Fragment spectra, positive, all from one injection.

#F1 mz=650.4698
[135.062[12%]  184.074[38%](C5H15NO4P+)  197.079[7%]  205.085[2%](C12H13O3+)  220.079[3%]  312.327[7%](C20H42NO+)  313.146[3%]  313.328[4%]  321.319[1%]  326.968[12%]  338.342[5%](C22H44NO+)  339.348[3%]  344.975[3%]  388.986[7%]  406.989[3%]  465.049[3%]  476.997[2%]  477.049[24%]  539.062[19%]  543.091[1%]  555.099[9%]  590.274[3%]  615.129[2%]  633.120[1%]  633.142[5%]  633.394[2%]  633.511[2%]  650.472[100%](precursor)]
Interpretation: PC 26:0, C34H68NO8P, [M+H]+; phosphatidylcholine by its class-specific fragments. Elutes at 271 s.

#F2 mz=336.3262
[55.057[4%]  67.057[4%]  69.072[6%]  81.072[7%]  83.087[5%](C6H11+)  93.071[2%]  95.087[8%](C7H11+)  97.102[4%](C7H13+)  109.102[5%](C8H13+)  119.086[2%]  121.101[4%](C9H13+)  123.118[5%](C9H15+)  133.102[3%](C10H13+)  135.118[4%](C10H15+)  137.133[2%]  147.117[2%]  149.132[4%](C11H17+)  161.133[3%](C12H17+)  175.147[3%]  184.168[2%]  205.195[2%]  226.218[2%]  240.234[3%]  254.247[3%]  280.264[2%]  301.290[19%](C22H37+ (loss of H2O + NH3))  319.300[67%](C22H39O+ (loss of NH3))  336.327[100%](precursor)]
Interpretation: Composition C22H42NO+; not identified further. Confidence 0.99. Elutes at 231 s.

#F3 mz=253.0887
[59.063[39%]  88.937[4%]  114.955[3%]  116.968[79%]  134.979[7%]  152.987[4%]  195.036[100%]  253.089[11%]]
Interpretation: Unassigned. Elutes at 226 s.

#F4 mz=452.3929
[89.061[16%]  133.086[24%]  151.096[3%]  177.112[7%]  195.122[3%]  239.149[100%](C10H23O6+)  435.367[48%](C24H51O6+ (loss of NH3))  452.394[79%](precursor)]
Interpretation: C24H54NO6+; most likely C24H50O6 as [M+NH4]+. No structure assigned. Class: Organooxygen compounds. Confidence 0.98. Elutes at 158 s.
Structure candidates for C24H50O6 [M+NH4]+, most likely first: CCCCCCCCCCCCCCOCCOCCOCCOCCOCCO 43%; CCCCCCCCCCCCC(C)OCCOCCOCCOCCOCCO (in silico) 5%; other 52%

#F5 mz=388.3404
[57.072[3%]  71.088[4%]  83.051[3%]  101.061[13%](C5H9O2+)  111.045[21%](C6H7O2+)  129.055[77%](C6H9O3+)  147.065[23%](C6H11O4+)  241.179[18%]  259.190[26%](C14H27O4+)  371.315[100%](C22H43O4+ (loss of NH3))  388.338[6%]]
Interpretation: Composition C22H46NO4+; not identified further. Class: Fatty Acyls. Confidence 1.00. Elutes at 209 s.

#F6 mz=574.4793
[81.072[2%]  95.086[4%]  119.076[2%]  121.105[5%]  133.102[2%]  135.115[2%]  159.118[4%](C12H15+)  163.148[2%]  173.134[4%](C13H17+)  251.200[3%]  265.218[2%]  277.217[18%](C18H29O2+)  279.234[27%](C18H31O2+)  351.252[4%]  437.335[3%]  463.010[2%]  468.251[3%]  473.363[8%](C30H49O4+)  521.438[8%](C36H57O2+ (loss of 2 H2O + NH3))  539.430[9%]  539.450[8%](C36H59O3+ (loss of H2O + NH3))  556.445[6%]  557.453[100%](C36H61O4+ (loss of NH3))  574.478[48%](precursor)]
Interpretation: Composition C36H64NO4+; not identified further. Confidence 0.99. Elutes at 217 s.

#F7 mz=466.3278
[155.011[1%]  294.315[34%](C20H40N+)  312.326[16%](C20H42NO+)  392.292[3%](C20H43NO4P+ (loss of C3H6O2))  423.285[1%]  431.349[1%]  448.316[13%](C23H47NO5P+ (loss of H2O))  466.328[100%](precursor)]
Interpretation: C23H49NO6P+; most likely C23H48NO6P as [M+H]+. No structure assigned. Class: Glycerophospholipids. Confidence 0.98. Elutes at 176 s.

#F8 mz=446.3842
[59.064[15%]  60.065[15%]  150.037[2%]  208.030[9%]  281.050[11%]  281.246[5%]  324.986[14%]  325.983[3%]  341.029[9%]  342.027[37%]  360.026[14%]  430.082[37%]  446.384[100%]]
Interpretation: No confident match or formula. Elutes at 186 s.

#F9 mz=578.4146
[59.069[1%]  86.097[1%](C5H12N+)  104.108[3%](C5H14NO+)  184.072[13%](C5H15NO4P+)  195.033[1%]  195.051[1%]  196.037[1%](C5H11NO5P+)  325.061[1%]  355.064[1%]  384.248[1%]  392.367[2%]  395.356[2%]  403.371[1%]  406.398[2%]  436.372[1%]  450.364[2%]  518.288[1%]  542.441[1%]  542.473[3%]  543.182[1%]  543.207[4%]  543.263[1%]  543.407[3%]  543.458[1%]  559.473[3%]  560.405[9%](C30H59NO6P+ (loss of H2O))  560.469[8%]  578.417[100%](precursor)]
Interpretation: [M+H]+ of LPC 22:1, C30H60NO7P (rule-based lipid annotation). Elutes at 207 s.

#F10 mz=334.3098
[67.055[7%](C5H7+)  69.071[4%](C5H9+)  81.071[14%](C6H9+)  93.071[4%](C7H9+)  95.087[20%](C7H11+)  109.101[7%](C8H13+)  121.102[6%](C9H13+)  123.117[7%](C9H15+)  133.102[4%](C10H13+)  135.120[6%]  137.134[7%](C10H17+)  147.113[4%]  148.888[6%]  159.116[3%](C12H15+)  173.131[4%]  212.204[6%]  226.220[4%]  232.982[7%]  233.193[4%]  238.211[3%]  263.234[4%]  278.248[6%](C18H32NO+ (loss of C4H8))  281.251[7%]  289.293[4%]  299.236[4%]  299.273[9%](C22H35+ (loss of H2O + NH3))  317.284[56%](C22H37O+ (loss of NH3))  334.310[100%](precursor)]
Interpretation: Composition C22H40NO+; not identified further. Confidence 0.99. Elutes at 209 s.

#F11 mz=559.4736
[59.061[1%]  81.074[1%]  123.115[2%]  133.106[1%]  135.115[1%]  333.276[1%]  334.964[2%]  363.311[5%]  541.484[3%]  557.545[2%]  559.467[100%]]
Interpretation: No annotation. Elutes at 236 s.

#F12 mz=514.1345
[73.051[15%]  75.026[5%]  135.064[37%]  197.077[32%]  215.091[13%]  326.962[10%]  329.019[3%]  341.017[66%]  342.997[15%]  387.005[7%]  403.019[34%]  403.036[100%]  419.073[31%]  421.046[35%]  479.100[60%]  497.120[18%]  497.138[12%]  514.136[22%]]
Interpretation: Unknown. Elutes at 195 s.

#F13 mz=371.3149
[55.057[4%]  57.073[6%]  59.063[21%]  71.088[5%]  83.052[5%]  101.061[29%](C5H9O2+)  111.045[28%](C6H7O2+)  116.968[27%]  129.055[100%](C6H9O3+)  134.982[3%]  147.066[27%](C6H11O4+)  184.854[3%]  192.897[3%]  195.036[57%]  232.981[4%]  241.183[23%]  251.012[2%]  259.192[31%](C14H27O4+)  268.259[3%]  268.951[3%]  293.007[4%]  295.007[3%]  310.996[8%]  329.008[23%]  353.042[3%]  354.205[3%]  354.337[4%]  371.317[73%](precursor)]
Interpretation: C22H43O4+; most likely C22H42O4 as [M+H]+. No structure assigned. Class: Fatty Acyls. Confidence 0.99. Elutes at 257 s.
Structure candidates for C22H42O4 [M+H]+, most likely first: Di(2-ethylhexyl) adipate, CCCCC(CC)COC(=O)CCCCC(=O)OCC(CC)CCCC 30%; Dioctyl adipate, CCCCCCCCOC(=O)CCCCC(=O)OCCCCCCCC 5%; other 65%

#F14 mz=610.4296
[141.019[3%]  151.075[39%](C9H11O2+)  175.075[3%]  217.083[3%]  417.371[85%](C28H49O2+)  441.372[7%](C30H49O2+)  482.376[12%]  513.393[2%]  557.382[27%](C34H53O6+ (loss of 2 H2O + NH3))  593.404[6%](C34H57O8+ (loss of NH3))  610.428[100%](precursor)]
Interpretation: C34H60NO8+; most likely C34H56O8 as [M+NH4]+. No structure assigned. Class: Prenol lipids. Confidence 1.00. Elutes at 189 s.
Structure candidates for C34H56O8 [M+NH4]+, most likely first: Cc1c(OC2OC(C(=O)O)C(O)C(O)C2O)cc2c(c1C)OC(C)(CCCC(C)CCCC(C)CCCC(C)C)CC2 (in silico) 19%; other 81%

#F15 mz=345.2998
[55.056[2%]  57.072[5%]  71.087[6%](C5H11+)  81.071[2%]  83.087[2%]  85.103[3%]  95.086[9%](C7H11+)  97.101[4%](C7H13+)  109.101[4%](C8H13+)  123.117[2%]  165.165[2%]  235.241[3%]  253.252[30%](C17H33O+ (loss of C3H8O3))  271.263[9%](C17H35O2+ (loss of C3H6O2))  327.289[100%](C20H39O3+ (loss of H2O))  328.083[19%]  345.300[23%](precursor)]
Interpretation: Composition C20H41O4+; not identified further. Confidence 1.00. Elutes at 193 s.

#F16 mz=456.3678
[81.071[3%]  83.086[3%]  85.101[4%]  95.085[4%](C7H11+)  97.104[4%]  109.103[5%](C8H13+)  111.118[4%]  119.087[5%]  121.107[3%]  127.074[4%]  135.119[3%]  149.133[3%]  161.131[3%]  177.161[4%]  191.178[4%]  315.300[17%]  317.316[8%]  333.317[36%](C23H41O+)  343.300[5%](C24H39O+)  351.326[59%](C23H43O2+)  361.311[20%](C24H41O2+ (loss of C2H9NO3))  379.323[9%](C24H43O3+ (loss of C2H7NO2))  379.345[3%]  393.324[4%]  395.356[7%](C25H47O3+ (loss of CH3NO2))  421.331[10%](C26H45O4+ (loss of H2O + NH3))  439.340[100%](C26H47O5+ (loss of NH3))  456.368[42%](precursor)]
Interpretation: C26H50NO5+; most likely C26H46O5 as [M+NH4]+. No structure assigned. Confidence 0.97. Elutes at 242 s.
Structure candidates for C26H46O5 [M+NH4]+, most likely first: CCCCCCCCCCCCCCCCCC=C1CC(CO)(COC(C)=O)OC1=O 46%; other 54%

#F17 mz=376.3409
[57.073[3%]  71.088[3%]  85.103[3%]  95.087[4%](C7H11+)  97.101[3%]  109.099[3%]  111.119[2%]  123.118[2%]  137.134[2%]  165.169[3%]  249.257[2%]  256.966[2%]  267.270[22%](C18H35O+)  285.276[6%]  341.305[100%](C21H41O3+ (loss of H2O + NH3))  359.317[71%](C21H43O4+ (loss of NH3))  376.340[12%](precursor)]
Interpretation: C21H46NO4+; most likely C21H42O4 as [M+NH4]+. No structure assigned. Class: Glycerolipids. Confidence 1.00. Elutes at 227 s.

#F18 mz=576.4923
[81.072[2%]  95.088[3%]  137.132[3%]  173.132[2%]  195.137[2%]  209.155[3%]  223.170[3%]  243.210[2%]  261.219[3%]  279.232[62%](C18H31O2+)  333.279[2%]  375.327[3%]  447.347[3%]  516.282[2%]  523.445[5%]  541.460[16%](C36H61O3+ (loss of H2O + NH3))  559.469[100%](C36H63O4+ (loss of NH3))  576.496[94%](precursor)]
Interpretation: C36H66NO4+; most likely C36H62O4 as [M+NH4]+. No structure assigned. Class: Fatty Acyls. Confidence 0.97. Elutes at 253 s.

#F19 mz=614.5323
[97.103[2%]  123.118[2%]  125.132[2%]  137.095[2%]  147.118[2%]  165.124[2%]  175.148[3%]  179.142[3%]  189.164[2%]  193.159[3%]  207.175[3%]  211.172[3%]  245.227[17%](C18H29+)  263.238[31%](C18H31O+)  280.238[2%]  281.248[100%](C18H33O2+)  299.258[45%](C18H35O3+)  317.269[83%](C18H37O4+)  437.399[3%]  543.479[2%]  561.486[13%](C36H65O4+ (loss of 2 H2O + NH3))  579.497[24%](C36H67O5+ (loss of H2O + NH3))  597.508[28%](C36H69O6+ (loss of NH3))  614.533[24%](precursor)]
Interpretation: C36H72NO6+; most likely C36H68O6 as [M+NH4]+. No structure assigned. Confidence 0.91. Elutes at 171 s.

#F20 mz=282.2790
[55.057[3%]  57.072[2%]  69.071[4%](C5H9+)  71.086[2%](C5H11+)  81.072[2%]  83.087[4%]  93.071[2%](C7H9+)  97.067[2%]  97.103[2%]  111.078[2%]  111.117[2%](C8H15+)  114.091[3%](C6H12NO+)  121.103[3%]  128.107[2%](C7H14NO+)  135.117[4%](C10H15+)  139.110[3%]  142.120[1%]  149.132[3%](C11H17+)  156.141[2%]  177.163[2%]  180.980[5%]  191.178[2%]  205.190[1%]  226.220[1%]  240.265[3%]  247.244[14%](C18H31+ (loss of H2O + NH3))  265.252[15%](C18H33O+ (loss of NH3))  282.279[100%](precursor)]
Interpretation: Lipid FA 18:1 amide (C18H35NO, [M+H]+); chains and positions are not fixed. Confidence 0.90. Elutes at 165 s.

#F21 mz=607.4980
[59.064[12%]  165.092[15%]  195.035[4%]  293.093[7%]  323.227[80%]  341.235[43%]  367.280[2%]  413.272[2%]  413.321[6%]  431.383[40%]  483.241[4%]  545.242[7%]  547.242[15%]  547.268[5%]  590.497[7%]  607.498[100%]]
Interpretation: Unassigned. Elutes at 200 s.

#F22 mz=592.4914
[265.216[4%](C17H29O2+)  277.213[3%]  279.232[18%](C18H31O2+)  291.230[3%]  293.249[3%]  319.263[3%]  389.339[7%]  403.356[21%](C27H47O2+)  407.334[2%]  425.344[6%]  441.371[3%]  443.347[5%]  445.331[2%]  459.381[3%]  461.361[16%](C29H49O4+)  475.375[9%]  521.435[8%](C36H57O2+ (loss of H9NO3))  539.444[17%](C36H59O3+ (loss of 2 H2O + NH3))  557.455[100%](C36H61O4+ (loss of H2O + NH3))  575.466[74%](C36H63O5+ (loss of NH3))  592.484[35%]]
Interpretation: C36H66NO5+; most likely C36H62O5 as [M+NH4]+. No structure assigned. Confidence 0.92. Elutes at 158 s.

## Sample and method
Method: positive ion mode
Run type: pooled QC
Study: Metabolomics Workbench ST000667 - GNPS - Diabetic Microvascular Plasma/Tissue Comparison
Tags: Metabolomics Workbench, ST000667, MS analysis
Accession: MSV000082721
